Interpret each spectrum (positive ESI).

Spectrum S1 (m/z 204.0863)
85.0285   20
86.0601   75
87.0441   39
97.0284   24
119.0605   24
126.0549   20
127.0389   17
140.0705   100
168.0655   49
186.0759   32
Ion formula C8H14NO5+; adduct and structure open. RT = 29 s.
Annotated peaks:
85.0285 = C4H5O2+
86.0601 = C4H8NO+
87.0441 = C4H7O2+
97.0284 = C5H5O2+
126.0549 = C6H8NO2+ (loss of C2H6O3)
127.0389 = C6H7O3+ (loss of C2H7NO2)
140.0705 = C7H10NO2+ (loss of CH2O2 + H2O)
168.0655 = C8H10NO3+ (loss of 2 H2O)
186.0759 = C8H12NO4+ (loss of H2O)

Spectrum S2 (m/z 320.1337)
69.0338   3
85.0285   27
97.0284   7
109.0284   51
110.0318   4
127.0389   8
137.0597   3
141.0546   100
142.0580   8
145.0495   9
Likely formula C13H18O8 ([M+NH4]+, ion C13H22NO8+). Likely class: Organooxygen compounds. RT = 31 s.
Ranked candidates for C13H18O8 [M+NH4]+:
0.26 Methoxybenzenediol + O-Hex, COc1cc(O)ccc1OC1OC(CO)C(O)C(O)C1O
0.13 COc1cc(O)cc(OC2OC(CO)C(O)C(O)C2O)c1
0.12 Tachioside, COc1cc(OC2OC(CO)C(O)C(O)C2O)ccc1O
0.07 COc1ccc(O)c(OC2OC(CO)C(O)C(O)C2O)c1
0.06 COc1c(O)cccc1OC1OC(CO)C(O)C(O)C1O
0.36 none of these
Annotated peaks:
85.0285 = C4H5O2+
97.0284 = C5H5O2+
109.0284 = C6H5O2+
127.0389 = C6H7O3+
141.0546 = C7H9O3+
145.0495 = C6H9O4+

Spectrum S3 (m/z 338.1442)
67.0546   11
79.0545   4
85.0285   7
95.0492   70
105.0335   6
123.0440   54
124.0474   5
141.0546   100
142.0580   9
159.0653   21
Likely formula C13H20O9 ([M+NH4]+, ion C13H24NO9+). RT = 31 s.
Annotated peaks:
67.0546 = C5H7+
79.0545 = C6H7+
85.0285 = C4H5O2+
95.0492 = C6H7O+
105.0335 = C7H5O+
123.0440 = C7H7O2+
141.0546 = C7H9O3+
159.0653 = C7H11O4+

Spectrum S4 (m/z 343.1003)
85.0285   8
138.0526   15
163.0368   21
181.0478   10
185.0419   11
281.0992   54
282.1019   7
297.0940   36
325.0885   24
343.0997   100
Likely formula C13H20O9 ([M+Na]+, ion C13H20NaO9+). RT = 31 s.
Annotated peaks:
85.0285 = C4H5O2+
163.0368 = C7H8NaO3+
181.0478 = C7H10NaO4+
185.0419 = C6H10NaO5+
281.0992 = C12H18NaO6+ (loss of CH2O3)
297.0940 = C12H18NaO7+ (loss of CH2O2)
325.0885 = C13H18NaO8+ (loss of H2O)
343.0997 = precursor

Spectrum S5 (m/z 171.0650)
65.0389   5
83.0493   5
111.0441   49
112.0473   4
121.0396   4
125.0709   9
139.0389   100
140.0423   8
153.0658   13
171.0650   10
Likely formula C8H10O4 ([M+H]+, ion C8H11O4+). RT = 32 s.
Annotated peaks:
65.0389 = C5H5+
83.0493 = C5H7O+ (loss of C3H4O3)
111.0441 = C6H7O2+ (loss of C2H4O2)
139.0389 = C7H7O3+ (loss of CH4O)
171.0650 = precursor

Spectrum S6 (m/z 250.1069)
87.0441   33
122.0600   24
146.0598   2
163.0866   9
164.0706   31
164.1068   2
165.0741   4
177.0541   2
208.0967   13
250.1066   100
Ion formula C13H16NO4+; adduct and structure open. RT = 33 s.
Annotated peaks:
87.0441 = C4H7O2+
122.0600 = C7H8NO+
146.0598 = C9H8NO+
164.0706 = C9H10NO2+ (loss of C4H6O2)
164.1068 = C10H14NO+ (loss of C3H2O3)
177.0541 = C10H9O3+ (loss of C3H7NO)
208.0967 = C11H14NO3+ (loss of C2H2O)
250.1066 = precursor

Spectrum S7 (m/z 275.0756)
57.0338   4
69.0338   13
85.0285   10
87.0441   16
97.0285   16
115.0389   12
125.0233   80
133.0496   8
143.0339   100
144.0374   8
Ion formula C11H15O8+; adduct and structure open. RT = 33 s.
Annotated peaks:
69.0338 = C4H5O+
85.0285 = C4H5O2+
87.0441 = C4H7O2+
97.0285 = C5H5O2+
115.0389 = C5H7O3+
125.0233 = C6H5O3+
133.0496 = C5H9O4+
143.0339 = C6H7O4+

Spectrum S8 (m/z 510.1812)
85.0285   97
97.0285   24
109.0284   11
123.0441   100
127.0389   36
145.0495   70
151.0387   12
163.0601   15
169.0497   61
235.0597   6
Likely formula C20H28O14 ([M+NH4]+, ion C20H32NO14+). RT = 34 s.
Annotated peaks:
85.0285 = C4H5O2+
97.0285 = C5H5O2+
109.0284 = C6H5O2+
123.0441 = C7H7O2+
127.0389 = C6H7O3+
145.0495 = C6H9O4+
151.0387 = C8H7O3+
163.0601 = C6H11O5+
169.0497 = C8H9O4+
235.0597 = C12H11O5+

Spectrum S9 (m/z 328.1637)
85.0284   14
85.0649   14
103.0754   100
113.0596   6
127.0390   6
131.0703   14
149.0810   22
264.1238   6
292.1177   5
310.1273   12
Not annotated. RT = 34 s

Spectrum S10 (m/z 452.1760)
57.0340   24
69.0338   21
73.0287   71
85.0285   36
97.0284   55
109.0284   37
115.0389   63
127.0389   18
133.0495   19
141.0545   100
Likely formula C18H26O12 ([M+NH4]+, ion C18H30NO12+). RT = 34 s.
Ranked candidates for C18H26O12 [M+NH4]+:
0.30 COc1cc(OC2OC(COC3OCC(O)C(O)C3O)C(O)C(O)C2O)ccc1O
0.11 Capparoside a, COc1cc(O)ccc1OC1OC(COC2OCC(O)C(O)C2O)C(O)C(O)C1O
0.59 none of these
Annotated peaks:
57.0340 = C3H5O+
69.0338 = C4H5O+
73.0287 = C3H5O2+
85.0285 = C4H5O2+
97.0284 = C5H5O2+
109.0284 = C6H5O2+
115.0389 = C5H7O3+
127.0389 = C6H7O3+
133.0495 = C5H9O4+
141.0545 = C7H9O3+

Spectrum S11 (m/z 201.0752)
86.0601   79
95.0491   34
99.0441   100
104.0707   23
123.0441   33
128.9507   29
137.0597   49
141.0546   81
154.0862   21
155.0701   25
Ion formula C9H13O5+; adduct and structure open. RT = 36 s.
Annotated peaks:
95.0491 = C6H7O+
99.0441 = C5H7O2+
123.0441 = C7H7O2+ (loss of C2H6O3)
141.0546 = C7H9O3+ (loss of C2H4O2)
155.0701 = C8H11O3+ (loss of CH2O2)

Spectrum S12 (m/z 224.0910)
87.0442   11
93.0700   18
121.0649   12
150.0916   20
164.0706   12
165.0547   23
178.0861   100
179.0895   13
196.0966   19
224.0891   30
Likely formula C11H13NO4 ([M+H]+, ion C11H14NO4+). RT = 37 s.
Annotated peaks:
87.0442 = C4H7O2+
93.0700 = C7H9+
121.0649 = C8H9O+
150.0916 = C9H12NO+ (loss of C2H2O3)
164.0706 = C9H10NO2+ (loss of C2H4O2)
165.0547 = C9H9O3+ (loss of C2H5NO)
178.0861 = C10H12NO2+ (loss of CH2O2)
196.0966 = C10H14NO3+ (loss of CO)
224.0891 = precursor

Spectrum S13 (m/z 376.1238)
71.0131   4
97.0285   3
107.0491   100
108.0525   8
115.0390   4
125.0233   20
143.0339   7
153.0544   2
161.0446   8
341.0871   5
Likely formula C15H18O10 ([M+NH4]+, ion C15H22NO10+). RT = 37 s.
Annotated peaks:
107.0491 = C7H7O+
115.0390 = C5H7O3+
125.0233 = C6H5O3+
143.0339 = C6H7O4+
161.0446 = C6H9O5+
341.0871 = C15H17O9+ (loss of H2O + NH3)

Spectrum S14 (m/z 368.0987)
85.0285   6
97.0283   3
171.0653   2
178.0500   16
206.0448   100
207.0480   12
Likely formula C16H17NO9 ([M+H]+, ion C16H18NO9+). RT = 39 s.
Ranked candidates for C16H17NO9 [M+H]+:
0.19 Xanthurenate-8-O-glucoside, O=C(O)c1cc(O)c2cccc(OC3OC(CO)C(O)C(O)C3O)c2n1
0.03 O=C(O)c1cc(OC2OC(CO)C(O)C(O)C2O)c2cccc(O)c2n1
0.78 none of these
Annotated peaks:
85.0285 = C4H5O2+
178.0500 = C9H8NO3+
206.0448 = C10H8NO4+

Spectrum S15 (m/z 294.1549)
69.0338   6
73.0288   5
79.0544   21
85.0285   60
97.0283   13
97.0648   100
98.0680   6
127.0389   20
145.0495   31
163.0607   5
Likely formula C12H20O7 ([M+NH4]+, ion C12H24NO7+). Likely class: Organooxygen compounds. RT = 40 s.
Ranked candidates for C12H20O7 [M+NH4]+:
0.07 O=C1CCC(OC2OC(CO)C(O)C(O)C2O)CC1
0.06 OCC1OC(OC2CC=CCC2O)C(O)C(O)C1O (in silico)
0.87 none of these
Annotated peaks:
69.0338 = C4H5O+
73.0288 = C3H5O2+
79.0544 = C6H7+
85.0285 = C4H5O2+
97.0283 = C5H5O2+
97.0648 = C6H9O+
127.0389 = C6H7O3+
145.0495 = C6H9O4+
163.0607 = C6H11O5+

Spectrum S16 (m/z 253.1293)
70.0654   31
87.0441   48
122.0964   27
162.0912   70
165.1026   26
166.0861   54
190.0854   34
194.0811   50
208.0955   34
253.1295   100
Likely formula C11H16N4O3 ([M+H]+, ion C11H17N4O3+). RT = 43 s.
Annotated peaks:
70.0654 = C4H8N+
87.0441 = C4H7O2+
122.0964 = C8H12N+
162.0912 = C10H12NO+ (loss of CH5N3O2)
165.1026 = C9H13N2O+ (loss of C2H4N2O2)
166.0861 = C9H12NO2+ (loss of C2H5N3O)
194.0811 = C10H12NO3+ (loss of CH5N3)
208.0955 = C9H12N4O2+•
253.1295 = precursor

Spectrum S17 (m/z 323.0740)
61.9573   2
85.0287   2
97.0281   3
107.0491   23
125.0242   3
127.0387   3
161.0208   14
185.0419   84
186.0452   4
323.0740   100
Likely formula C13H16O8 ([M+Na]+, ion C13H16NaO8+). RT = 46 s.
Ranked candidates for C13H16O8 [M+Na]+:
0.04 1-(4-Hydroxybenzoyl)glucose, O=C(OC1OC(CO)C(O)C(O)C1O)c1ccc(O)cc1
0.04 Benzoic acid + 1O, O-Hex, O=C(O)c1ccccc1OC1OC(CO)C(O)C(O)C1O
0.03 glucosyl salicylate, O=C(OC1OC(CO)C(O)C(O)C1O)c1ccccc1O
0.89 none of these
Annotated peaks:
107.0491 = C7H7O+
161.0208 = C7H6NaO3+
185.0419 = C6H10NaO5+
323.0740 = precursor

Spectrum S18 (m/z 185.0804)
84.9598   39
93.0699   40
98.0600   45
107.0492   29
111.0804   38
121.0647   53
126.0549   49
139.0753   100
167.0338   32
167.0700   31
Ion formula C9H13O4+; adduct and structure open. RT = 47 s.
Annotated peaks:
93.0699 = C7H9+ (loss of C2H4O4)
107.0492 = C7H7O+ (loss of C2H6O3)
111.0804 = C7H11O+ (loss of C2H2O3)
121.0647 = C8H9O+ (loss of CH2O2 + H2O)
139.0753 = C8H11O2+ (loss of CH2O2)
167.0700 = C9H11O3+ (loss of H2O)

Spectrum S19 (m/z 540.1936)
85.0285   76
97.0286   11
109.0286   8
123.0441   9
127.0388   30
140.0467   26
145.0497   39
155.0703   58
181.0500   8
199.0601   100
Likely formula C21H30O15 ([M+NH4]+, ion C21H34NO15+). RT = 48 s.
Annotated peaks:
85.0285 = C4H5O2+
97.0286 = C5H5O2+
109.0286 = C6H5O2+
123.0441 = C7H7O2+
127.0388 = C6H7O3+
140.0467 = C7H8O3+•
145.0497 = C6H9O4+
155.0703 = C8H11O3+
181.0500 = C9H9O4+
199.0601 = C9H11O5+

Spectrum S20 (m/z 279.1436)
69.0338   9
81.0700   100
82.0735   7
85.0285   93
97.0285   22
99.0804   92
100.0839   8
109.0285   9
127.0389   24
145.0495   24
Likely formula C12H22O7 ([M+H]+, ion C12H23O7+). RT = 52 s.
Ranked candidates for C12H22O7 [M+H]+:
0.14 OCC1OC(OC2CCC(O)CC2)C(O)C(O)C1O
0.09 OCC1OC(OC2CCCCC2O)C(O)C(O)C1O (in silico)
0.77 none of these
Annotated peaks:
69.0338 = C4H5O+
81.0700 = C6H9+
85.0285 = C4H5O2+
97.0285 = C5H5O2+
99.0804 = C6H11O+
109.0285 = C6H5O2+
127.0389 = C6H7O3+
145.0495 = C6H9O4+

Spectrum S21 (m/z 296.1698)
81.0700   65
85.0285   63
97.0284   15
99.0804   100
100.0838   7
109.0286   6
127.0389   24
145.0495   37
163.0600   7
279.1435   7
Likely formula C12H22O7 ([M+NH4]+, ion C12H26NO7+). RT = 53 s.
Ranked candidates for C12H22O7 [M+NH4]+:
0.06 OCC1OC(OC2CCC(O)CC2)C(O)C(O)C1O
0.04 OCC1OC(OC2CCCCC2O)C(O)C(O)C1O (in silico)
0.90 none of these
Annotated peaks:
81.0700 = C6H9+
85.0285 = C4H5O2+
97.0284 = C5H5O2+
99.0804 = C6H11O+
109.0286 = C6H5O2+
127.0389 = C6H7O3+
145.0495 = C6H9O4+
163.0600 = C6H11O5+
279.1435 = C12H23O7+ (loss of NH3)

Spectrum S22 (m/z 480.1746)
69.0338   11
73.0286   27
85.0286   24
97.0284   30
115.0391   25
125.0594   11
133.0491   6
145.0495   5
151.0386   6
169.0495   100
Likely formula C19H26O13 ([M+NH4]+, ion C19H30NO13+). RT = 55 s.
Annotated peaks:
69.0338 = C4H5O+
73.0286 = C3H5O2+
85.0286 = C4H5O2+
97.0284 = C5H5O2+
115.0391 = C5H7O3+
125.0594 = C7H9O2+
133.0491 = C5H9O4+
145.0495 = C6H9O4+
151.0386 = C8H7O3+
169.0495 = C8H9O4+

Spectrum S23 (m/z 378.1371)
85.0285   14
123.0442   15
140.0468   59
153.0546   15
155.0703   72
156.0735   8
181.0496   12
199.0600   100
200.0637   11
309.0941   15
Glucosyringic acid, COc1cc(C(=O)O)cc(OC)c1OC1OC(CO)C(O)C(O)C1O or a close isomer (C15H20O10, [M+NH4]+). RT = 56 s.
Ranked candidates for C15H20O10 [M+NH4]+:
0.40 Glucosyringic acid, COc1cc(C(=O)O)cc(OC)c1OC1OC(CO)C(O)C(O)C1O
0.12 Benzoic acid + 1O, 2MeO, O-Hex, COc1cc(C(=O)OC2OC(CO)C(O)C(O)C2O)cc(OC)c1O
0.48 none of these
Annotated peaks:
85.0285 = C4H5O2+
123.0442 = C7H7O2+
140.0468 = C7H8O3+•
153.0546 = C8H9O3+
155.0703 = C8H11O3+
181.0496 = C9H9O4+
199.0600 = C9H11O5+

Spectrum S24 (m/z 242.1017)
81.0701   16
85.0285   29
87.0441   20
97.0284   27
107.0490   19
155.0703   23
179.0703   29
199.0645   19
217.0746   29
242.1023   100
Ion formula C11H16NO5+; adduct and structure open. RT = 56 s.
Annotated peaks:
81.0701 = C6H9+
85.0285 = C4H5O2+
87.0441 = C4H7O2+
97.0284 = C5H5O2+
107.0490 = C7H7O+
155.0703 = C8H11O3+ (loss of C3H5NO2)
179.0703 = C10H11O3+ (loss of CH5NO2)
242.1023 = precursor

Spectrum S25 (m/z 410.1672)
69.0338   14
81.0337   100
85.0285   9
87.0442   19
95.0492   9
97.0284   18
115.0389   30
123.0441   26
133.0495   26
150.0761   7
Likely formula C16H24O11 ([M+NH4]+, ion C16H28NO11+). RT = 58 s.
Ranked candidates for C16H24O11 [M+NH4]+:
0.06 OCC1(O)COC(OCC2OC(OCc3ccco3)C(O)C(O)C2O)C1O (in silico)
0.03 OC1COC(OCC2OC(OCc3ccco3)C(O)C(O)C2O)C(O)C1O (in silico)
0.03 OC1COC(OCC2OC(OCc3ccoc3)C(O)C(O)C2O)C(O)C1O (in silico)
0.88 none of these
Annotated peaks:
69.0338 = C4H5O+
81.0337 = C5H5O+
85.0285 = C4H5O2+
87.0442 = C4H7O2+
95.0492 = C6H7O+
97.0284 = C5H5O2+
115.0389 = C5H7O3+
123.0441 = C7H7O2+
133.0495 = C5H9O4+
150.0761 = C5H12NO4+

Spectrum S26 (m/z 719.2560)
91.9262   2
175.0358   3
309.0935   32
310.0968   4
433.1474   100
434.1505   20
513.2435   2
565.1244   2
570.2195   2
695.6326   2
Not annotated. RT = 59 s

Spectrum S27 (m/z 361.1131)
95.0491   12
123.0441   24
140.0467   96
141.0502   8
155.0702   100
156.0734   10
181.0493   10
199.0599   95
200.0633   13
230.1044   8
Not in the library, but it fragments like 1-O-(3,4,5-Trimethoxybenzoyl)-b-D-glucopyranoside (COc1cc(C(=O)OC2OC(CO)C(O)C(O)C2O)cc(OC)c1OC) offset by -14.0157 = -CH2. Likely C15H20O10, observed as [M+H]+. Reads as one CH2 fewer (demethylated form or lower homolog). The scaffold is a hypothesis. RT = 59 s.
Annotated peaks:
95.0491 = C6H7O+
123.0441 = C7H7O2+
140.0467 = C7H8O3+•
155.0702 = C8H11O3+
181.0493 = C9H9O4+
199.0599 = C9H11O5+

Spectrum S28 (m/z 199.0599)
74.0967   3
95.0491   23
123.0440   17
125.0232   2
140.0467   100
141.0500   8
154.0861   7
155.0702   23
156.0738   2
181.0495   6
Level 2: Syringic acid | C9H10O5 | [M+H]+ | COc1cc(C(=O)O)cc(OC)c1O. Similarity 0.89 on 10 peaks. May be an in-source fragment of S23. RT = 60 s.
Annotated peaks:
95.0491 = C6H7O+
123.0440 = C7H7O2+ (loss of C2H4O3)
125.0232 = C6H5O3+ (loss of C3H6O2)
140.0467 = C7H8O3+•
155.0702 = C8H11O3+ (loss of CO2)
181.0495 = C9H9O4+ (loss of H2O)

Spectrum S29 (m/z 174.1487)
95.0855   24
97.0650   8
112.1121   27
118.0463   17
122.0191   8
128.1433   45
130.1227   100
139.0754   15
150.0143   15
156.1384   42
Likely formula C9H19NO2 ([M+H]+, ion C9H20NO2+). RT = 62 s.
Annotated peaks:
95.0855 = C7H11+ (loss of C2H9NO2)
97.0650 = C6H9O+ (loss of C3H11NO)
112.1121 = C7H14N+ (loss of C2H6O2)
128.1433 = C8H18N+ (loss of CH2O2)
130.1227 = C7H16NO+ (loss of C2H4O)
156.1384 = C9H18NO+ (loss of H2O)

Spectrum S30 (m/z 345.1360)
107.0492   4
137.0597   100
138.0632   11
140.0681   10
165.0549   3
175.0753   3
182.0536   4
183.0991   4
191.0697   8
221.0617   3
Unassigned. RT = 62 s

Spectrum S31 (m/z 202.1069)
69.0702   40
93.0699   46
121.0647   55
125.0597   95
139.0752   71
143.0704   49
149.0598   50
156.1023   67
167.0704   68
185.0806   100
Ion formula C9H16NO4+; adduct and structure open. RT = 62 s.
Annotated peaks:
69.0702 = C5H9+
93.0699 = C7H9+
121.0647 = C8H9O+ (loss of CH7NO3)
125.0597 = C7H9O2+ (loss of C2H7NO2)
139.0752 = C8H11O2+ (loss of CH5NO2)
143.0704 = C7H11O3+ (loss of C2H5NO)
149.0598 = C9H9O2+ (loss of 2 H2O + NH3)
156.1023 = C8H14NO2+ (loss of CH2O2)
167.0704 = C9H11O3+ (loss of H2O + NH3)
185.0806 = C9H13O4+ (loss of NH3)

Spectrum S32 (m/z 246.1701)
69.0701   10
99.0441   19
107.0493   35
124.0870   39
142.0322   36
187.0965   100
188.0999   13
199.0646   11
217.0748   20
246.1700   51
Ion formula C12H24NO4+; adduct and structure open. RT = 64 s.
Annotated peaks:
69.0701 = C5H9+
99.0441 = C5H7O2+
107.0493 = C7H7O+
187.0965 = C9H15O4+ (loss of C3H9N)
246.1700 = precursor

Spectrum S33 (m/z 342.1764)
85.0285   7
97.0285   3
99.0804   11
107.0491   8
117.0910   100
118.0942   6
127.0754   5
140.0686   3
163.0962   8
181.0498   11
Likely formula C13H24O9 ([M+NH4]+, ion C13H28NO9+). Likely class: Fatty Acyls. RT = 64 s.
Annotated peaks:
85.0285 = C4H5O2+
99.0804 = C6H11O+
107.0491 = C7H7O+
117.0910 = C6H13O2+
127.0754 = C7H11O2+
163.0962 = C7H15O4+
181.0498 = C9H9O4+

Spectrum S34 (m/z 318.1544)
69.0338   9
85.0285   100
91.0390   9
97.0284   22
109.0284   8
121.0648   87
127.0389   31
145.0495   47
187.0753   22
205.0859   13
[M+NH4]+ of Salidroside (C14H20O7); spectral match. OCC1OC(OCCc2ccc(O)cc2)C(O)C(O)C1O The isomer 2-[4-(2-hydroxyethyl)phenoxy]-6-(hydroxymethyl)oxane-3,4,5-triol (OCCc1ccc(OC2OC(CO)C(O)C(O)C2O)cc1) fits about as well. RT = 68 s.
Annotated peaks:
69.0338 = C4H5O+
85.0285 = C4H5O2+
91.0390 = C3H7O3+
97.0284 = C5H5O2+
109.0284 = C6H5O2+
121.0648 = C8H9O+
127.0389 = C6H7O3+
145.0495 = C6H9O4+
187.0753 = C12H11O2+
205.0859 = C12H13O3+

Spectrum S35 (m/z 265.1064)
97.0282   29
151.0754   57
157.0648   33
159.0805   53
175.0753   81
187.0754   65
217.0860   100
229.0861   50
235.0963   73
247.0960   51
Ion formula C14H17O5+; adduct and structure open. RT = 70 s.
Annotated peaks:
97.0282 = C5H5O2+
151.0754 = C9H11O2+
157.0648 = C11H9O+
159.0805 = C11H11O+
175.0753 = C11H11O2+ (loss of C3H6O3)
187.0754 = C12H11O2+ (loss of C2H6O3)
217.0860 = C13H13O3+ (loss of CH4O2)
229.0861 = C14H13O3+ (loss of 2 H2O)
235.0963 = C13H15O4+ (loss of CH2O)
247.0960 = C14H15O4+ (loss of H2O)

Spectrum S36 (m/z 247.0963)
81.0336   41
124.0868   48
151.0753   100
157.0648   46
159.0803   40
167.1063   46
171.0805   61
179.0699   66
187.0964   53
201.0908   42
Ion formula C14H15O4+; adduct and structure open. RT = 70 s.
Annotated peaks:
81.0336 = C5H5O+
151.0753 = C9H11O2+ (loss of C5H4O2)
157.0648 = C11H9O+ (loss of C3H6O3)
159.0803 = C11H11O+ (loss of C3H4O3)
171.0805 = C12H11O+ (loss of C2H4O3)
179.0699 = C10H11O3+ (loss of C4H4O)
201.0908 = C13H13O2+ (loss of CH2O2)

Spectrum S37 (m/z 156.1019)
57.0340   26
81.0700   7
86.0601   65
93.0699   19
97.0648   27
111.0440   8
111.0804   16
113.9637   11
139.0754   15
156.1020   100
Ion formula C8H14NO2+; adduct and structure open. RT = 70 s.
Annotated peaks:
57.0340 = C3H5O+ (loss of C5H9NO)
81.0700 = C6H9+ (loss of C2H5NO2)
86.0601 = C4H8NO+ (loss of C4H6O)
93.0699 = C7H9+ (loss of CH5NO2)
97.0648 = C6H9O+ (loss of C2H5NO)
111.0440 = C6H7O2+ (loss of C2H7N)
111.0804 = C7H11O+ (loss of CH3NO)
139.0754 = C8H11O2+ (loss of NH3)
156.1020 = precursor

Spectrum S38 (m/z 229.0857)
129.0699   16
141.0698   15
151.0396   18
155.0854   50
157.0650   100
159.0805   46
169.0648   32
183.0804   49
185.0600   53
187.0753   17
Ion formula C14H13O3+; adduct and structure open. RT = 70 s.
Annotated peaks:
129.0699 = C10H9+
141.0698 = C11H9+ (loss of C3H4O3)
151.0396 = C8H7O3+ (loss of C6H6)
155.0854 = C12H11+ (loss of C2H2O3)
157.0650 = C11H9O+ (loss of C3H4O2)
159.0805 = C11H11O+ (loss of C3H2O2)
169.0648 = C12H9O+ (loss of C2H4O2)
183.0804 = C13H11O+ (loss of CH2O2)
185.0600 = C12H9O2+ (loss of C2H4O)
187.0753 = C12H11O2+ (loss of C2H2O)

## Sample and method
Source: Mus musculus
MS platform: Q Exactive
Study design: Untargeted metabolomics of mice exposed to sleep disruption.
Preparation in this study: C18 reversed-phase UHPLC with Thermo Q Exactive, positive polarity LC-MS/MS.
Sample metadata: strain: C57BL/6N; treatment: sleep disruption (group not specified); method: C18 reversed-phase UHPLC, positive mode, Q Exactive
Project: ONR MouseStudy
Accession: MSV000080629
